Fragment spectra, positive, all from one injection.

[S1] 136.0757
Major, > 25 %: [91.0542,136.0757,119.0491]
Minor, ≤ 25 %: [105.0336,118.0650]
The ion is C8H10NO+. May be an in-source fragment. RT 4.6 min.
Fragment ions: 136.0757 = C8H10NO+ precursor | 119.0491 = C8H7O+ loss of NH3 | 118.0650 = C8H8N+ loss of H2O | 105.0336 = C7H5O+ loss of CH5N | 91.0542 = C7H7+ loss of CH3NO

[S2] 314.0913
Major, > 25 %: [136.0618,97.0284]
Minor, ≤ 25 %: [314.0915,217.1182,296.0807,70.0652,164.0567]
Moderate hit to 5'-Deoxy-5'-(methylsulfinyl)adenosine, CS(=O)CC1OC(n2cnc3c(N)ncnc32)C(O)C1O; C11H15N5O4S as [M+H]+. The formula is firmer than the structure. RT 5.0 min.
Fragment ions: 314.0915 = C11H16N5O4S+ precursor | 164.0567 = C6H6N5O+ | 136.0618 = C5H6N5+ | 97.0284 = C5H5O2+ | 70.0652 = C4H8N+

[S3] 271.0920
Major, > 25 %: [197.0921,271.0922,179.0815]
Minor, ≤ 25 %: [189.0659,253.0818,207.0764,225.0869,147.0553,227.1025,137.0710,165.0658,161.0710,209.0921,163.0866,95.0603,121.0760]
C11H15N2O6+; most likely C11H14N2O6 as [M+H]+. No structure assigned. RT 4.9 min.
Fragment ions: 271.0922 = C11H15N2O6+ precursor | 253.0818 = C11H13N2O5+ loss of H2O | 227.1025 = C10H15N2O4+ loss of CO2 | 225.0869 = C10H13N2O4+ loss of CH2O2 | 209.0921 = C10H13N2O3+ loss of CH2O3 | 207.0764 = C10H11N2O3+ loss of CH2O2 + H2O | 197.0921 = C9H13N2O3+ loss of C2H2O3 | 189.0659 = C10H9N2O2+ loss of CH6O4 | 179.0815 = C9H11N2O2+ loss of C2H4O4 | 165.0658 = C8H9N2O2+ | 163.0866 = C9H11N2O+ | 161.0710 = C9H9N2O+ | 147.0553 = C8H7N2O+ | 137.0710 = C7H9N2O+ | 121.0760 = C7H9N2+ | 95.0603 = C5H7N2+

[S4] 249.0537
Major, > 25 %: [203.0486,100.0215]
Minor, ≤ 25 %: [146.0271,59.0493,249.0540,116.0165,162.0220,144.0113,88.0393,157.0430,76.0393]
C8H13N2O5S+; most likely C8H12N2O5S as [M+H]+. No structure assigned. Likely class: Carboxylic acids and derivatives. RT 4.4 min.
Fragment ions: 249.0540 = C8H13N2O5S+ precursor | 203.0486 = C7H11N2O3S+ loss of CH2O2 | 162.0220 = C5H8NO3S+ loss of C3H5NO2 | 157.0430 = C6H9N2OS+ loss of C2H4O4 | 146.0271 = C5H8NO2S+ | 144.0113 = C5H6NO2S+ | 116.0165 = C4H6NOS+ | 100.0215 = C4H6NS+ | 88.0393 = C3H6NO2+ | 76.0393 = C2H6NO2+ | 59.0493 = C3H7O+

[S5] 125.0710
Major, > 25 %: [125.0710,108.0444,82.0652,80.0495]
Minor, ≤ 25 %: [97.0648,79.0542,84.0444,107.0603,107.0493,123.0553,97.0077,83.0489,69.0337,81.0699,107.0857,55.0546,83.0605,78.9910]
The ion is C6H9N2O+. RT 4.3 min.
Fragment ions: 125.0710 = C6H9N2O+ precursor | 108.0444 = C6H6NO+ loss of NH3 | 107.0603 = C6H7N2+ loss of H2O | 84.0444 = C4H6NO+ loss of C2H3N | 83.0605 = C4H7N2+ loss of C2H2O | 83.0489 = C5H7O+ loss of CH2N2 | 82.0652 = C5H8N+ loss of HNCO | 80.0495 = C5H6N+ loss of CH3NO | 69.0337 = C4H5O+ loss of C2H4N2 | 55.0546 = C4H7+ loss of C2H2N2O

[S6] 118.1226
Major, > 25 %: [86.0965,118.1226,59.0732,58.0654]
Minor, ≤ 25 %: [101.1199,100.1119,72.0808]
The ion is C6H16NO+. RT 4.7 min.
Fragment ions: 118.1226 = C6H16NO+ precursor | 100.1119 = C6H14N+ loss of H2O | 86.0965 = C5H12N+ loss of CH4O | 72.0808 = C4H10N+ loss of C2H6O | 58.0654 = C3H8N+ loss of C3H8O

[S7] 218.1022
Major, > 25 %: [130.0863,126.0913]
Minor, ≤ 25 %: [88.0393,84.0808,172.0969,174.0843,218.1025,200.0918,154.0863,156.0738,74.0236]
C9H16NO5+; most likely C9H15NO5 as [M+H]+. No structure assigned. Likely class: Carboxylic acids and derivatives. RT 5.0 min.
Fragment ions: 218.1025 = C9H16NO5+ precursor | 200.0918 = C9H14NO4+ loss of H2O | 172.0969 = C8H14NO3+ loss of CH2O2 | 154.0863 = C8H12NO2+ loss of CH2O2 + H2O | 130.0863 = C6H12NO2+ loss of C3H4O3 | 126.0913 = C7H12NO+ loss of C2H4O4 | 88.0393 = C3H6NO2+ | 84.0808 = C5H10N+ | 74.0236 = C2H4NO2+

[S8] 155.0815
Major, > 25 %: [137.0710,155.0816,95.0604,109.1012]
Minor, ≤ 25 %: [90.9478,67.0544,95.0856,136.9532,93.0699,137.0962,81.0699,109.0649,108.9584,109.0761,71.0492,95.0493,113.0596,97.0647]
C7H11N2O2+; most likely C7H10N2O2 as [M+H]+. No structure assigned. RT 3.9 min.
Fragment ions: 155.0816 = C7H11N2O2+ precursor | 137.0710 = C7H9N2O+ loss of H2O | 113.0596 = C6H9O2+ loss of CH2N2 | 109.0761 = C6H9N2+ loss of CH2O2 | 95.0604 = C5H7N2+ loss of C2H4O2 | 95.0493 = C6H7O+ loss of CH4N2O | 81.0699 = C6H9+ loss of CH2N2O2 | 71.0492 = C4H7O+ loss of C3H4N2O | 67.0544 = C5H7+ loss of C2H4N2O2

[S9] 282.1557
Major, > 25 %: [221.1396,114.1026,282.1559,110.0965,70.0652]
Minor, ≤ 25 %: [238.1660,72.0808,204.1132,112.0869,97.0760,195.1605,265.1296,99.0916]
The ion is C12H20N5O3+. RT 5.1 min.
Fragment ions: 282.1559 = C12H20N5O3+ precursor | 265.1296 = C12H17N4O3+ loss of NH3 | 238.1660 = C11H20N5O+ loss of CO2 | 204.1132 = C11H14N3O+ loss of CH6N2O2 | 195.1605 = C10H19N4+ loss of C2HNO3 | 114.1026 = C5H12N3+ | 112.0869 = C5H10N3+ | 110.0965 = C7H12N+ | 99.0916 = C5H11N2+ | 97.0760 = C5H9N2+ | 72.0808 = C4H10N+ | 70.0652 = C4H8N+
Structure candidates for C12H19N5O3 [M+H]+, most likely first: N=C(N)NCCCCNC(=O)C1=NC(C(=O)O)CC=C1 (in silico) 0.13 | other 0.87

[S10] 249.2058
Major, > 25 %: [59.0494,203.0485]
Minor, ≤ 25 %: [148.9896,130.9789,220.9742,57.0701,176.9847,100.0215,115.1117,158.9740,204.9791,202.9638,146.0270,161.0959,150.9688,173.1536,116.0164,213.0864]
C13H29O4+; most likely C13H28O4 as [M+H]+. No structure assigned. Likely class: Organooxygen compounds. RT 4.3 min.
Fragment ions: 173.1536 = C10H21O2+ loss of C3H8O2 | 115.1117 = C7H15O+ | 59.0494 = C3H7O+ | 57.0701 = C4H9+
Structure candidates for C13H28O4 [M+H]+, most likely first: 3-[3-(3-butoxypropoxy)propoxy]propan-1-ol, CCCCOCCCOCCCOCCCO 0.05 | Tripropylene glycol butyl ether, CCCCOC(CC)OC(C)COC(O)CC 0.04 | Tri(propylene glycol) butyl ether, CCCCOCC(C)OCC(C)OCC(C)O 0.03 | other 0.88

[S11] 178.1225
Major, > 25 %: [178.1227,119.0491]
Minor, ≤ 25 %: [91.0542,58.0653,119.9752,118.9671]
The ion is C11H16NO+. RT 5.2 min.
Fragment ions: 178.1227 = C11H16NO+ precursor | 119.0491 = C8H7O+ loss of C3H9N | 91.0542 = C7H7+ loss of C4H9NO | 58.0653 = C3H8N+
Structure candidates for C11H16NO [M]+, most likely first: (3-formylphenyl)methyl-trimethylazanium, C[N+](C)(C)Cc1cccc(C=O)c1 0.34 | (2-formylphenyl)methyl-trimethylazanium, C[N+](C)(C)Cc1ccccc1C=O 0.27 | trimethyl(phenacyl)azanium, C[N+](C)(C)CC(=O)c1ccccc1 0.16 | (4-formylphenyl)methyl-trimethylazanium, C[N+](C)(C)Cc1ccc(C=O)cc1 0.04 | other 0.19

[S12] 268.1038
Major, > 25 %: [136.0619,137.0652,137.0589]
C10H14N5O4+; most likely C10H13N5O4 as [M+H]+. No structure assigned. Likely class: Purine nucleosides. RT 5.1 min.
Fragment ions: 136.0619 = C5H6N5+
Structure candidates for C10H13N5O4 [M+H]+, most likely first: Adenosine, Nc1ncnc2c1ncn2C1OC(CO)C(O)C1O 0.30 | other 0.70

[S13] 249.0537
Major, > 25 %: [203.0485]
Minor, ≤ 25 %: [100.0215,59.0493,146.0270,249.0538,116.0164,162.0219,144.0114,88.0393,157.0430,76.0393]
C8H13N2O5S+; most likely C8H12N2O5S as [M+H]+. No structure assigned. Likely class: Carboxylic acids and derivatives. RT 5.1 min.
Fragment ions: 249.0538 = C8H13N2O5S+ precursor | 203.0485 = C7H11N2O3S+ loss of CH2O2 | 162.0219 = C5H8NO3S+ loss of C3H5NO2 | 157.0430 = C6H9N2OS+ loss of C2H4O4 | 146.0270 = C5H8NO2S+ | 144.0114 = C5H6NO2S+ | 116.0164 = C4H6NOS+ | 100.0215 = C4H6NS+ | 88.0393 = C3H6NO2+ | 76.0393 = C2H6NO2+ | 59.0493 = C3H7O+

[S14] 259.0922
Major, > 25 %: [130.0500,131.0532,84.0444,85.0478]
The ion is C10H15N2O6+. RT 3.4 min.
Fragment ions: 130.0500 = C5H8NO3+ | 84.0444 = C4H6NO+

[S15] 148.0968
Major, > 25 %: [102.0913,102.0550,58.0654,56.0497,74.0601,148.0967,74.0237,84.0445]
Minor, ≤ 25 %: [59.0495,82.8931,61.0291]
The ion is C6H14NO3+. Likely class: Carboxylic acids and derivatives. RT 3.5 min.
Fragment ions: 148.0967 = C6H14NO3+ precursor | 102.0913 = C5H12NO+ loss of CH2O2 | 102.0550 = C4H8NO2+ loss of C2H6O | 84.0445 = C4H6NO+ loss of C2H8O2 | 74.0601 = C3H8NO+ loss of C3H6O2 | 74.0237 = C2H4NO2+ loss of C4H10O | 61.0291 = C2H5O2+ loss of C4H9NO | 59.0495 = C3H7O+ loss of C3H7NO2 | 58.0654 = C3H8N+ loss of C3H6O3 | 56.0497 = C3H6N+ loss of C3H8O3

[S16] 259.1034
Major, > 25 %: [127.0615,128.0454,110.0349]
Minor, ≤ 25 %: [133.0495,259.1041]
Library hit: Acadesine; C9H14N4O5; [M+H]+; N=C(O)c1ncn(C2OC(CO)C(O)C2O)c1N. RT 4.5 min.
Fragment ions: 259.1041 = C9H15N4O5+ precursor | 133.0495 = C5H9O4+ from *C1OC(CO)C(O)C1O | 128.0454 = C4H6N3O2+ | 127.0615 = C4H7N4O+ from *n1cnc(C(=N)O)c1N | 110.0349 = C4H4N3O+

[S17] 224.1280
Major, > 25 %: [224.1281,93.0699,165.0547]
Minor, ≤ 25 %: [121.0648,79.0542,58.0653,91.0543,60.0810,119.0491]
The ion is C12H18NO3+. RT 4.4 min.
Fragment ions: 224.1281 = C12H18NO3+ precursor | 165.0547 = C9H9O3+ loss of C3H9N | 121.0648 = C8H9O+ | 119.0491 = C8H7O+ | 93.0699 = C7H9+ | 91.0543 = C7H7+ | 79.0542 = C6H7+ | 60.0810 = C3H10N+ | 58.0653 = C3H8N+
Structure candidates for C12H18NO3 [M]+, most likely first: tyrosine betaine, C[N+](C)(C)C(Cc1ccc(O)cc1)C(=O)O 0.10 | C[N+](C)(C)CC(OC(=O)O)c1ccccc1 (in silico) 0.05 | other 0.85

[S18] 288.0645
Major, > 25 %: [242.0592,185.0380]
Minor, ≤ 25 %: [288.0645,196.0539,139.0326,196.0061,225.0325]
C10H14N3O5S+; most likely C10H13N3O5S as [M+H]+. No structure assigned. Likely class: Carboxylic acids and derivatives. RT 5.1 min.
Fragment ions: 288.0645 = C10H14N3O5S+ precursor | 242.0592 = C9H12N3O3S+ loss of CH2O2 | 225.0325 = C9H9N2O3S+ loss of CH5NO2 | 196.0539 = C8H10N3OS+ loss of C2H4O4 | 196.0061 = C8H6NO3S+ loss of C2H8N2O2 | 185.0380 = C7H9N2O2S+ | 139.0326 = C6H7N2S+
Structure candidates for C10H13N3O5S [M+H]+, most likely first: NC(CCc1nc(C(=O)NCC(=O)O)cs1)C(=O)O 0.34 | other 0.66

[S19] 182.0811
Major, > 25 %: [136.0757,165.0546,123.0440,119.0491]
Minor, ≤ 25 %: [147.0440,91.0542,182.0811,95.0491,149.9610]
Level 2: Tyrosine | C9H11NO3 | [M+H]+ | NC(Cc1ccc(O)cc1)C(=O)O. RT 4.6 min.
Fragment ions: 182.0811 = C9H12NO3+ precursor | 165.0546 = C9H9O3+ loss of NH3 | 147.0440 = C9H7O2+ loss of H2O + NH3 | 136.0757 = C8H10NO+ loss of CH2O2 | 123.0440 = C7H7O2+ loss of C2H5NO | 119.0491 = C8H7O+ loss of CH5NO2 | 95.0491 = C6H7O+ loss of C3H5NO2 | 91.0542 = C7H7+ loss of C2H5NO3

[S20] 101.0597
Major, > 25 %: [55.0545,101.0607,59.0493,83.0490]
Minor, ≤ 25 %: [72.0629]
The ion is C5H9O2+. Likely class: Lactones. May be an in-source fragment. RT 5.2 min.
Fragment ions: 101.0607 = C5H9O2+ precursor | 83.0490 = C5H7O+ loss of H2O | 59.0493 = C3H7O+ loss of C2H2O | 55.0545 = C4H7+ loss of CH2O2

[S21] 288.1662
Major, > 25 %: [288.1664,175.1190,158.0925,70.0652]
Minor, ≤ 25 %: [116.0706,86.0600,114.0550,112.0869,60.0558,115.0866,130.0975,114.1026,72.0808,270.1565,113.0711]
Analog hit: Valylarginine | CC(C)C(N)C(=O)NC(CCCN=C(N)N)C(=O)O | [M+H]+ | delta +13.9793 | +O -H2. Formula C11H21N5O4, [M+H]+. Most simply CH2 oxidized to a carbonyl, position undetermined. The scaffold is a hypothesis. RT 4.7 min.
Fragment ions: 288.1664 = C11H22N5O4+ precursor | 270.1565 = C11H20N5O3+ loss of H2O | 175.1190 = C6H15N4O2+ | 158.0925 = C6H12N3O2+ | 130.0975 = C5H12N3O+ | 116.0706 = C5H10NO2+ | 115.0866 = C5H11N2O+ | 114.1026 = C5H12N3+ | 113.0711 = C5H9N2O+ | 112.0869 = C5H10N3+ | 86.0600 = C4H8NO+ | 72.0808 = C4H10N+ | 70.0652 = C4H8N+

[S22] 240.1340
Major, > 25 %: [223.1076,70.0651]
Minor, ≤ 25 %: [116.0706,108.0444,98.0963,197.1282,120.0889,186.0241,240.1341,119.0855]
C11H18N3O3+; most likely C11H17N3O3 as [M+H]+. No structure assigned. RT 4.5 min.
Fragment ions: 240.1341 = C11H18N3O3+ precursor | 223.1076 = C11H15N2O3+ loss of NH3 | 197.1282 = C10H17N2O2+ loss of HNCO | 119.0855 = C9H11+ | 116.0706 = C5H10NO2+ | 108.0444 = C6H6NO+ | 98.0963 = C6H12N+ | 70.0651 = C4H8N+

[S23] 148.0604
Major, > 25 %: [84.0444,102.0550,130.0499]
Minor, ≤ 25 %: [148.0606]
The ion is C5H10NO4+. Likely class: Carboxylic acids and derivatives. May be an in-source fragment. RT 4.2 min.
Fragment ions: 148.0606 = C5H10NO4+ precursor | 130.0499 = C5H8NO3+ loss of H2O | 102.0550 = C4H8NO2+ loss of CH2O2 | 84.0444 = C4H6NO+ loss of CH2O2 + H2O

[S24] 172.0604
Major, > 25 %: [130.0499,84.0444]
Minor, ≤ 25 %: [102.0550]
The ion is C7H10NO4+. RT 4.1 min.
Fragment ions: 130.0499 = C5H8NO3+ loss of C2H2O | 102.0550 = C4H8NO2+ loss of C3H2O2 | 84.0444 = C4H6NO+ loss of C3H4O3

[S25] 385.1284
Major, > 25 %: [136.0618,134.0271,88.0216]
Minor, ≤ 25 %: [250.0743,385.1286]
Neutral formula C14H20N6O5S ([M+H]+); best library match S-adenosylhomocysteine, SMILES Nc1ncnc2c1ncn2C1OC(CSCCC(N)C(=O)O)C(O)C1O. (5-deoxyribonucleosides). RT 4.8 min.
Fragment ions: 385.1286 = C14H21N6O5S+ precursor | 250.0743 = C9H16NO5S+ from *C1OC(CSCCC(N)C(=O)O)C(O)C1O | 136.0618 = C5H6N5+ protonated adenine | 134.0271 = C4H8NO2S+ from *SCCC(N)C(=O)O | 88.0216 = C3H6NS+

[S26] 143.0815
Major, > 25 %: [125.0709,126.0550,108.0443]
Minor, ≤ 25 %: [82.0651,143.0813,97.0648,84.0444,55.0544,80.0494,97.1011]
C6H11N2O2+; most likely C6H10N2O2 as [M+H]+. No structure assigned. RT 4.5 min.
Fragment ions: 143.0813 = C6H11N2O2+ precursor | 126.0550 = C6H8NO2+ loss of NH3 | 125.0709 = C6H9N2O+ loss of H2O | 108.0443 = C6H6NO+ loss of H2O + NH3 | 84.0444 = C4H6NO+ loss of C2H5NO | 82.0651 = C5H8N+ loss of CH3NO2 | 80.0494 = C5H6N+ loss of CH5NO2 | 55.0544 = C4H7+ loss of C2H4N2O2

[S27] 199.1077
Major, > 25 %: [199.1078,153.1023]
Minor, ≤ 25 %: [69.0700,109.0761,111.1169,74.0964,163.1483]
C9H15N2O3+; most likely C9H14N2O3 as [M+H]+. No structure assigned. RT 5.0 min.
Fragment ions: 199.1078 = C9H15N2O3+ precursor | 153.1023 = C8H13N2O+ loss of CH2O2 | 111.1169 = C8H15+ loss of CN2O3 | 109.0761 = C6H9N2+ loss of C3H6O3 | 74.0964 = C4H12N+ | 69.0700 = C5H9+

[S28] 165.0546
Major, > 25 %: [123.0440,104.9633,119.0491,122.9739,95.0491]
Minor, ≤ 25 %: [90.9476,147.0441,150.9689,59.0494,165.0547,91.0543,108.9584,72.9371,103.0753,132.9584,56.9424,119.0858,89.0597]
The ion is C9H9O3+. RT 4.6 min.
Fragment ions: 165.0547 = C9H9O3+ precursor | 147.0441 = C9H7O2+ loss of H2O | 123.0440 = C7H7O2+ loss of C2H2O | 119.0491 = C8H7O+ loss of CH2O2 | 95.0491 = C6H7O+ loss of C3H2O2 | 91.0543 = C7H7+ loss of C2H2O3

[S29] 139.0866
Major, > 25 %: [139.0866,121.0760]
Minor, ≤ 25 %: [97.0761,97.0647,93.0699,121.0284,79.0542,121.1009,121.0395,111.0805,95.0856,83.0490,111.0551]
C7H11N2O+; most likely C7H10N2O as [M+H]+. No structure assigned. RT 4.8 min.
Fragment ions: 139.0866 = C7H11N2O+ precursor | 121.0760 = C7H9N2+ loss of H2O | 111.0551 = C5H7N2O+ loss of C2H4 | 97.0761 = C5H9N2+ loss of C2H2O | 97.0647 = C6H9O+ loss of CH2N2 | 83.0490 = C5H7O+ loss of C2H4N2 | 79.0542 = C6H7+ loss of CH4N2O

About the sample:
Acquired on: Q Exactive HF
Run details: method: reverse phase, positive mode, data dependent acquisition, Q Exactive HF; run type: pooled QC
Dataset: Komagataella phaffii metabolites RP MeOH
Accession: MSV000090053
